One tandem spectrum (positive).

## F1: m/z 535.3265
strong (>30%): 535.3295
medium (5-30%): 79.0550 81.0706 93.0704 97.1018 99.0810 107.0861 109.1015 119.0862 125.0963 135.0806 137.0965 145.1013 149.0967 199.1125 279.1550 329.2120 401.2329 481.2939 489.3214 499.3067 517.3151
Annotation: The ion is C30H47O8+. Elutes at 329 s.
Peak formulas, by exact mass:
535.3295 = precursor
499.3067 = C30H43O6+ (2 H2O lost)
489.3214 = C29H45O6+ (CH2O2 lost)
401.2329 = C24H33O5+
329.2120 = C21H29O3+
199.1125 = C14H15O+
149.0967 = C10H13O+
145.1013 = C11H13+
137.0965 = C9H13O+
135.0806 = C9H11O+
125.0963 = C8H13O+
119.0862 = C9H11+
109.1015 = C8H13+
107.0861 = C8H11+
99.0810 = C6H11O+
97.1018 = C7H13+
93.0704 = C7H9+
81.0706 = C6H9+
79.0550 = C6H7+

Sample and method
Species: Mus musculus
Acquired on: Q Exactive
Sample: time: day 68; health: healthy; material: feces; treatment: iron-supplemented diet (0.6% Fe); extract: methanol-water (4:1); method: C18 reverse phase, ESI positive, Q Exactive, microflow
Project: 09182020 Mouse diet study microflow
Tags: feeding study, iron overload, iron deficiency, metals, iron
